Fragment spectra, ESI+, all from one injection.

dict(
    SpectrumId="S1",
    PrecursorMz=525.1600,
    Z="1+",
    ms2=[(125.058, 17), (127.036, 11), (140.047, 26), (142.026, 15), (153.054, 41, "C8H9O3+"), (155.068, 32), (181.049, 1000, "C9H9O4+"), (182.052, 84), (185.080, 129, "C9H13O4+"), (199.059, 105, "C9H11O5+"), (325.091, 98, "C15H17O8+"), (326.096, 12), (343.102, 197, "C15H19O9+"), (344.105, 19), (523.308, 162)]
)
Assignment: Ion C24H29O13+, likely [M+H]+ of C24H28O13; structure open. Retention 3.1 min.

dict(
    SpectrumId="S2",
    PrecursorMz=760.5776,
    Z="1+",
    ms2=[(85.102, 20, "C6H13+"), (86.104, 11), (89.059, 107, "C4H9O2+"), (90.066, 9), (99.117, 14, "C7H15+"), (111.117, 10, "C8H15+"), (113.132, 10, "C8H17+"), (114.138, 11), (117.091, 18, "C6H13O2+"), (133.086, 140, "C6H13O3+"), (134.089, 13), (139.151, 13), (177.112, 53, "C8H17O4+"), (197.222, 13), (221.135, 17), (222.139, 9), (241.254, 16), (267.189, 9), (285.279, 12, "C18H37O2+"), (286.285, 13), (329.308, 17, "C23H39N+•"), (353.219, 9), (435.356, 39), (436.357, 9), (582.472, 12), (655.494, 13), (699.525, 94, "C36H75O12+"), (700.530, 25), (700.605, 11), (701.536, 9), (743.551, 88, "C38H79O13+"), (744.558, 45), (745.558, 12), (757.461, 15), (757.520, 12), (760.578, 1000, "C38H82NO13+ (precursor)")]
)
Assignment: Ion formula C38H82NO13+; adduct and structure open. Likely class: Organooxygen compounds. Retention 7.0 min.

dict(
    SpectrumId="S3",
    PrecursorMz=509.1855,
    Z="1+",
    ms2=[(79.020, 64), (85.024, 149), (103.038, 60), (125.061, 72), (137.058, 78), (140.042, 62), (145.048, 96), (153.053, 120), (154.048, 98), (154.068, 64), (163.064, 62), (167.063, 60), (170.054, 118), (184.070, 84), (185.080, 1000, "C9H13O4+"), (197.079, 179), (204.063, 137), (209.082, 141), (214.087, 58), (221.078, 100), (223.095, 72), (226.093, 56), (227.091, 143, "C11H15O5+"), (251.087, 201), (251.124, 68), (265.103, 88), (272.087, 58), (281.133, 98), (283.098, 78), (293.105, 133), (309.121, 60), (311.116, 126), (312.117, 60), (328.133, 62), (339.112, 56), (401.130, 58, "C14H25O13+")]
)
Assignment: Ion formula C21H33O14+; adduct and structure open. This ion alone may not settle the call. Retention 1.7 min.

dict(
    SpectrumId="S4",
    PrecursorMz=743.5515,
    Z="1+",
    ms2=[(85.102, 102), (89.060, 453, "C4H9O2+"), (113.133, 32, "C8H17+"), (117.089, 44), (133.085, 449, "C6H13O3+"), (134.088, 23), (139.145, 23), (155.177, 24), (161.113, 25), (175.098, 37), (177.111, 215, "C8H17O4+"), (178.113, 39), (184.072, 28), (197.227, 45, "C14H29+"), (219.119, 26), (221.140, 153), (241.260, 26), (265.162, 88), (283.172, 28), (285.281, 195), (286.277, 23), (309.188, 81), (327.196, 50, "C21H27O3+"), (329.305, 204, "C20H41O3+"), (330.305, 85), (353.215, 42, "C16H33O8+"), (371.222, 32, "C23H31O4+"), (373.336, 29), (397.243, 36, "C18H37O9+"), (441.267, 28, "C20H41O10+"), (483.372, 48), (484.371, 23), (547.328, 55), (548.343, 37), (699.522, 56, "C36H75O12+"), (743.552, 1000, "C38H79O13+ (precursor)")]
)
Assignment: Ion formula C38H79O13+; adduct and structure open. This ion alone may not settle the call. Retention 7.0 min.

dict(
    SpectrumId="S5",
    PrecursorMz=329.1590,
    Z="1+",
    ms2=[(85.030, 107), (87.044, 55, "C4H7O2+"), (91.038, 45), (107.049, 1000, "C7H7O+"), (108.053, 144), (127.038, 82), (131.048, 70, "C9H7O+"), (145.032, 35), (145.062, 154), (149.062, 81), (149.096, 440, "C10H13O+"), (150.094, 131), (151.074, 56, "C9H11O2+"), (173.059, 409, "C11H9O2+"), (173.094, 39), (174.066, 56), (185.094, 54), (187.109, 34), (191.104, 38), (197.094, 98), (203.070, 44), (203.107, 34), (211.113, 91), (213.093, 38), (215.070, 155, "C13H11O3+"), (215.106, 233, "C14H15O2+"), (233.080, 188, "C13H13O4+"), (233.117, 154, "C14H17O3+"), (250.076, 75), (277.117, 42), (295.131, 52), (311.133, 40), (313.113, 57), (327.129, 37), (327.164, 54), (327.209, 37)]
)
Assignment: Ion C16H25O7+, likely [M+H]+ of C16H24O7; structure open. Retention 2.3 min.
Candidates for C16H24O7 [M+H]+, with the chance of each: Rhododendrin, CC(CCc1ccc(O)cc1)OC1OC(CO)C(O)C(O)C1O: 0.47; CC(O)CCc1ccc(OC2OC(CO)C(O)C(O)C2O)cc1: 0.10; none of these: 0.43
